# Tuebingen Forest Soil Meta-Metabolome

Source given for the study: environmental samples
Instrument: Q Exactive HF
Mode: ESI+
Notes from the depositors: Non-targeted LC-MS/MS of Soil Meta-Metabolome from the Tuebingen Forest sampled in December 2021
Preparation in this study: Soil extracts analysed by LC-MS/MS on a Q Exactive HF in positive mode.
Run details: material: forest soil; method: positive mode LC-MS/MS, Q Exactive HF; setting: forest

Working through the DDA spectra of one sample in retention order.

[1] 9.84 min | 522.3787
57.071 153 C4H9+
69.070 174 C5H9+
74.097 999
81.070 248 C6H9+
95.086 291 C7H11+
107.086 245 C8H11+
109.101 234 C8H13+
121.101 226
123.117 152 C9H15+
133.101 207
135.117 185
147.117 175
177.164 207 C13H21+
395.331 152 C28H43O+
413.341 259 C28H45O2+
423.325 305 C29H43O2+ loss of CH9NO4
441.336 325 C29H45O3+ loss of CH7NO3
459.345 173
Interpretation: Composition C30H52NO6+; not identified further.

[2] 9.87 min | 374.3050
57.071 151 C4H9+
67.055 49 C5H7+
69.070 50 C5H9+
71.086 41 C5H11+
74.097 999 C4H12N+
75.100 48
81.070 96 C6H9+
89.060 94
93.070 48 C7H9+
95.086 102 C7H11+
97.065 40 C6H9O+
107.086 67 C8H11+
109.101 57 C8H13+
119.086 41 C9H11+
121.101 66
125.060 56 C7H9O2+
133.101 72
159.117 38
Interpretation: Composition C24H40NO2+; not identified further.

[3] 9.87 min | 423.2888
55.055 190 C4H7+
57.071 258 C4H9+
67.055 226 C5H7+
69.070 999 C5H9+
81.070 512 C6H9+
83.086 448 C6H11+
93.070 236 C7H9+
95.086 540 C7H11+
107.086 337 C8H11+
109.101 394 C8H13+
121.065 370 C8H9O+
121.101 388
123.117 196 C9H15+
133.101 245
135.117 414
149.132 193 C11H17+
161.133 189 C12H17+
268.182 226 C19H24O+•
Interpretation: Composition C28H39O3+; not identified further.

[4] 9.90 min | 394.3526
57.071 63 C4H9+
69.070 54 C5H9+
71.086 45 C5H11+
81.070 57 C6H9+
83.086 43 C6H11+
89.060 999
90.064 47
93.070 36
95.086 60 C7H11+
107.071 79 C4H11O3+
107.086 41 C8H11+
109.101 41 C8H13+
121.101 35
133.086 395
151.097 65 C6H15O4+
177.112 55
195.123 430 C8H19O5+
196.126 48
Interpretation: Likely formula C21H44O5 ([M+NH4]+, ion C21H48NO5+). Class: Organooxygen compounds.
Candidates for C21H44O5 [M+NH4]+, with the chance of each: 2-[2-[2-(2-tridecoxyethoxy)ethoxy]ethoxy]ethanol, CCCCCCCCCCCCCOCCOCCOCCOCCO (13%); 2-[2-[2-(2-tridecan-7-yloxyethoxy)ethoxy]ethoxy]ethanol, CCCCCCC(CCCCCC)OCCOCCOCCOCCO (6%); CCCCCCCCCCCC(C)OCCOCCOCCOCCO (in silico) (4%); not listed (77%)

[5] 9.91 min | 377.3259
57.071 100 C4H9+
69.071 72 C5H9+
71.086 61 C5H11+
81.071 101 C6H9+
89.060 999
95.086 101 C7H11+
107.071 69 C4H11O3+
107.086 66 C8H11+
109.102 65 C8H13+
121.101 62
133.086 280
181.101 288
195.122 213 C8H19O5+
197.132 124
216.758 93
223.148 384
224.152 60
265.195 103
Interpretation: Likely formula C21H44O5 ([M+H]+, ion C21H45O5+). Class: Organooxygen compounds.
Candidates for C21H44O5 [M+H]+, with the chance of each: 2-[2-[2-(2-tridecoxyethoxy)ethoxy]ethoxy]ethanol, CCCCCCCCCCCCCOCCOCCOCCOCCO (51%); not listed (49%)

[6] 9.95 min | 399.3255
69.070 211 C5H9+
81.070 555 C6H9+
93.070 278 C7H9+
95.086 999 C7H11+
107.086 391 C8H11+
109.101 425 C8H13+
119.086 225 C9H11+
121.101 389
123.117 183 C9H15+
133.101 248
135.117 541
147.117 248
149.132 468 C11H17+
185.096 269 C13H13O+
187.112 682 C13H15O+
191.144 163 C13H19O+
191.179 617 C14H23+
209.154 241 C13H21O2+
Interpretation: Composition C27H43O2+; not identified further. Class: Steroids and steroid derivatives.
Candidates for C27H44O3 [M+H-H2O]+, with the chance of each: 3-Epicabraleahydroxylactone, CC1(C2CCC3(C)C2CCC2C4(C)CCC(O)C(C)(C)C4CCC23C)CCC(=O)O1 (19%); not listed (81%)

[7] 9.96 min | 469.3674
69.070 361 C5H9+
81.070 552 C6H9+
93.070 425 C7H9+
95.086 999 C7H11+
107.086 708 C8H11+
109.101 897 C8H13+
119.086 517 C9H11+
121.101 711
123.117 428 C9H15+
133.101 508
135.117 899
147.117 369
149.132 372 C11H17+
159.117 374
161.132 490 C12H17+
163.148 339 C12H19+
173.132 388
437.341 356 C30H45O2+ loss of CH4O
Interpretation: Composition C31H49O3+; not identified further.

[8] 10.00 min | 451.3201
69.070 203 C5H9+
74.097 273
81.070 300 C6H9+
95.086 366 C7H11+
107.086 252 C8H11+
109.101 455 C8H13+
119.086 179 C9H11+
121.101 237
123.117 201 C9H15+
131.086 292
133.101 814
135.117 250
147.117 255
151.112 999 C10H15O+
159.117 273
171.117 220
173.132 943
255.210 180 C19H27+
Interpretation: Composition C30H43O3+; not identified further.

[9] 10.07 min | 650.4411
74.097 999
81.070 221 C6H9+
95.086 303 C7H11+
107.086 218 C8H11+
109.101 337 C8H13+
121.101 215
123.117 194 C9H15+
133.101 304
135.117 193
147.080 218 C10H11O+
147.117 200
159.117 180
173.132 499
187.112 641 C13H15O+
191.179 292 C14H23+
255.210 177 C19H27+
301.215 281 C20H29O2+
315.195 358 C20H27O3+
Interpretation: Composition C40H60NO6+; not identified further. Class: Prenol lipids. Another ion of the same compound would help confirm this.

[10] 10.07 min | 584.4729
57.071 126 C4H9+
74.097 521
81.070 86 C6H9+
89.060 999 C4H9O2+
93.070 62 C7H9+
95.086 112 C7H11+
107.086 74 C8H11+
109.101 106 C8H13+
121.101 81
133.086 488
133.101 65
135.117 66
147.080 59 C10H11O+
159.117 56
173.132 101
177.112 125 C8H17O4+
187.112 82 C13H15O+
191.179 69 C14H23+
Interpretation: Composition C30H66NO9+; not identified further. Class: Organooxygen compounds.

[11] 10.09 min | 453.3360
69.070 480 C5H9+
74.097 963
81.070 779 C6H9+
93.070 554 C7H9+
95.086 999 C7H11+
107.086 762 C8H11+
109.101 830 C8H13+
119.086 521 C9H11+
121.101 776
123.117 516 C9H15+
133.101 882
135.117 735
145.101 335
147.117 490
153.127 362 C10H17O+
159.117 561
173.132 975
191.180 346 C14H23+
Interpretation: Composition C30H45O3+; not identified further.

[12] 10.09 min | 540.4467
57.071 67 C4H9+
69.070 31
71.086 27
74.097 448
81.070 38
83.086 25
87.044 26
89.060 999
90.063 41
95.086 45 C7H11+
107.086 26
109.101 36
121.101 36
133.086 514
134.089 39
135.117 27
177.112 107
327.201 56 C14H31O8+
Interpretation: Composition C28H62NO8+; not identified further. Class: Organooxygen compounds.

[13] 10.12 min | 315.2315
69.070 352 C5H9+
81.070 101 C6H9+
93.070 128 C7H9+
95.086 109 C7H11+
107.086 145 C8H11+
109.101 112 C8H13+
121.101 101
147.080 168 C10H11O+
149.096 187 C10H13O+
149.132 99 C11H17+
187.112 999 C13H15O+
188.115 153
199.112 125 C14H15O+
213.127 118 C15H17O+
227.143 122 C16H19O+ loss of C5H12O
269.189 183 C19H25O+ loss of C2H6O
271.205 156 C19H27O+ loss of C2H4O
315.232 261 C21H31O2+ (precursor)
Interpretation: Composition C21H31O2+; not identified further.

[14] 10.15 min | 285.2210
55.055 69 C4H7+
69.070 77 C5H9+
81.070 60 C6H9+
83.086 115 C6H11+
95.086 56 C7H11+
123.117 327 C9H15+
147.080 271 C10H11O+
155.085 139 C12H11+
169.101 77 C13H13+
183.117 77 C14H15+
189.127 114 C13H17O+ loss of C7H12
197.132 246 C15H17+ loss of C5H12O
198.136 44
201.127 45 C14H17O+ loss of C6H12
211.148 63 C16H19+ loss of C4H10O
225.164 78 C17H21+ loss of C3H8O
243.174 125 C17H23O+ loss of C3H6
285.221 999 C20H29O+ (precursor)
Interpretation: Likely formula C20H28O ([M+H]+, ion C20H29O+). Class: Prenol lipids.
Candidates for C20H28O [M+H]+, with the chance of each: 7-Dehydroabietanone, CC(C)c1ccc2c(c1)C(=O)CC1C(C)(C)CCCC21C (49%); not listed (51%)

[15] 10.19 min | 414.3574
55.055 244 C4H7+
57.071 293 C4H9+
67.055 181 C5H7+
69.070 571 C5H9+
71.086 181 C5H11+
81.070 405 C6H9+
83.086 523 C6H11+
93.070 237 C7H9+
95.086 417 C7H11+
97.102 426 C7H13+
104.071 999 C4H10NO2+
107.086 255 C8H11+
109.102 316 C8H13+
119.085 181 C9H11+
121.101 232
133.101 286
135.117 220
191.178 174
Interpretation: Composition C24H48NO4+; not identified further.

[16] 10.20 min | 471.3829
69.070 203 C5H9+
81.070 425 C6H9+
93.070 243 C7H9+
95.086 935 C7H11+
107.086 490 C8H11+
109.101 922 C8H13+
119.086 240 C9H11+
121.101 605
123.117 450 C9H15+
133.101 311
135.117 906
137.132 257 C10H17+
147.117 255
149.132 384 C11H17+
161.132 302 C12H17+
163.148 372 C12H19+
453.372 999 C31H49O2+ loss of H2O
454.376 339
Interpretation: Composition C31H51O3+; not identified further.

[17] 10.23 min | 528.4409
57.071 113 C4H9+
69.070 50 C5H9+
74.097 999 C4H12N+
81.070 81 C6H9+
93.070 51 C7H9+
95.086 112 C7H11+
107.086 68 C8H11+
109.101 79 C8H13+
119.086 54 C9H11+
121.101 62
123.117 45 C9H15+
133.102 65
135.117 61
173.133 44
191.179 61 C14H23+
193.159 94 C13H21O+
455.352 239 C30H47O3+ loss of C4H11N
456.355 92
Interpretation: Composition C34H58NO3+; not identified further.

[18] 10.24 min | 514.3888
57.071 122 C4H9+
69.070 119 C5H9+
74.097 999
75.100 46
83.086 37
125.133 41 C9H17+
315.231 94 C21H31O2+
316.235 22
Interpretation: Composition C32H52NO4+; not identified further.

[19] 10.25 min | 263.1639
55.055 300 C4H7+
57.071 81 C4H9+
69.070 102 C5H9+
95.086 74 C7H11+
123.044 999 C7H7O2+
124.048 85
137.060 144 C8H9O2+
149.060 427 C9H9O2+
151.039 119 C8H7O3+
161.060 588 C10H9O2+
162.063 67
163.075 199 C10H11O2+
165.055 211 C9H9O3+ loss of C7H14
175.075 372 C11H11O2+ loss of C5H12O
189.092 67 C12H13O2+ loss of C4H10O
195.117 78 C15H15+ loss of CH8O3
245.154 70 C16H21O2+ loss of H2O
263.164 651 C16H23O3+ (precursor)
Interpretation: Composition C16H23O3+; not identified further.

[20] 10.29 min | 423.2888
57.071 337 C4H9+
69.071 999 C5H9+
74.097 380
81.070 496 C6H9+
83.086 380 C6H11+
89.060 394
93.070 246 C7H9+
95.086 449 C7H11+
105.070 161 C8H9+
107.086 329 C8H11+
109.101 369 C8H13+
119.086 190 C9H11+
121.101 284
123.117 173 C9H15+
133.101 220
135.117 234
147.117 184
199.111 184 C14H15O+
Interpretation: Composition C28H39O3+; not identified further.

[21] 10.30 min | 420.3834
57.071 110 C4H9+
69.070 49 C5H9+
74.097 999
75.100 44
81.070 54 C6H9+
83.086 33
89.060 29
93.071 27
95.086 54 C7H11+
107.086 36
109.102 42 C8H13+
121.102 31
133.101 39
135.117 29
147.116 23
149.097 21
187.112 26
191.180 22
Interpretation: Composition C27H50NO2+; not identified further.

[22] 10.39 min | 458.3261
57.070 164 C4H9+
69.071 299 C5H9+
74.097 999
81.070 294 C6H9+
83.086 141 C6H11+
93.070 171 C7H9+
95.086 343 C7H11+
107.086 247 C8H11+
109.102 242 C8H13+
119.085 162 C9H11+
121.101 236
123.117 204 C9H15+
133.101 148
135.117 171
147.117 156
149.132 184 C11H17+
191.179 295 C14H23+
315.231 138
Interpretation: Composition C28H44NO4+; not identified further.

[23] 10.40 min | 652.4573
57.071 114 C4H9+
74.097 999
81.070 63 C6H9+
86.097 103
95.086 90 C7H11+
107.086 64 C8H11+
109.101 78 C8H13+
121.101 70
123.117 48 C9H15+
133.101 72
135.117 54
159.117 51
173.132 143
191.179 143 C14H23+
211.148 61 C16H19+
253.195 115 C19H25+
299.200 53 C20H27O2+
339.193 73
Interpretation: Composition C40H62NO6+; not identified further.

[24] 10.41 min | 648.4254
57.071 121 C4H9+
74.097 999
81.070 87 C6H9+
86.097 123
95.086 105 C7H11+
107.086 73 C8H11+
109.102 104 C8H13+
121.101 79
133.101 79
135.117 68
149.096 74 C10H13O+
173.133 136
187.112 89 C13H15O+
191.179 153 C14H23+
253.195 83 C19H25+
269.189 77 C19H25O+
271.205 85 C19H27O+
315.196 76 C20H27O3+
Interpretation: Composition C40H58NO6+; not identified further. Class: Prenol lipids.

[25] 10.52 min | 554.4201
57.071 117 C4H9+
69.071 44 C5H9+
74.097 999
75.100 45
81.070 52 C6H9+
89.060 189
95.086 60 C7H11+
107.086 36
109.101 56 C8H13+
119.086 31
121.102 40
123.117 34
133.086 85
133.101 38
135.117 33
147.117 33
149.132 31
191.179 64 C14H23+
Interpretation: Composition C35H56NO4+; not identified further.

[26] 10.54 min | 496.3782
57.071 136 C4H9+
69.070 42 C5H9+
71.086 32
74.097 999 C4H12N+
75.100 34
81.070 56 C6H9+
83.086 45 C6H11+
89.060 488
95.086 62 C7H11+
107.085 28
109.101 56 C8H13+
133.086 219
135.117 36
177.112 39
191.179 35
283.172 92
423.328 150
424.333 50
Interpretation: Composition C32H50NO3+; not identified further.

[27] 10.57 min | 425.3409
57.071 63 C4H9+
69.070 68 C5H9+
71.086 51 C5H11+
81.070 265 C6H9+
95.086 43 C7H11+
107.086 58 C8H11+
133.101 152
145.101 41
157.101 40 C12H13+
173.096 105 C12H13O+
183.117 87 C14H15+
211.148 46 C16H19+
225.164 47 C17H21+
239.143 65 C17H19O+
267.174 113 C19H23O+
365.320 86 C27H41+ loss of C2H4O2
407.330 100 C29H43O+ loss of H2O
425.341 999 C29H45O2+ (precursor)
Interpretation: Composition C29H45O2+; not identified further. Class: Steroids and steroid derivatives.

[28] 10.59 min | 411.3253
57.071 32 C4H9+
69.070 26 C5H9+
71.086 29 C5H11+
81.070 160 C6H9+
83.086 26 C6H11+
95.086 26 C7H11+
97.101 28 C7H13+
133.101 79
157.101 25 C12H13+
173.096 58 C12H13O+
183.117 49 C14H15+
211.148 28 C16H19+
225.163 26 C17H21+
239.143 42 C17H19O+
267.174 67 C19H23O+
351.304 75 C26H39+ loss of C2H4O2
393.314 57 C28H41O+ loss of H2O
411.325 999 C28H43O2+ (precursor)
Interpretation: Composition C28H43O2+; not identified further.

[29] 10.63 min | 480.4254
57.071 128 C4H9+
71.086 74 C5H11+
74.097 615
81.070 43 C6H9+
85.102 33
87.044 33
89.060 999
90.064 30
95.086 44 C7H11+
107.085 40 C8H11+
109.101 58 C8H13+
133.086 466
134.089 31
135.117 41
161.132 48 C12H17+
177.112 96
191.178 45
283.175 121
Interpretation: Composition C26H58NO6+; not identified further. Class: Organooxygen compounds.
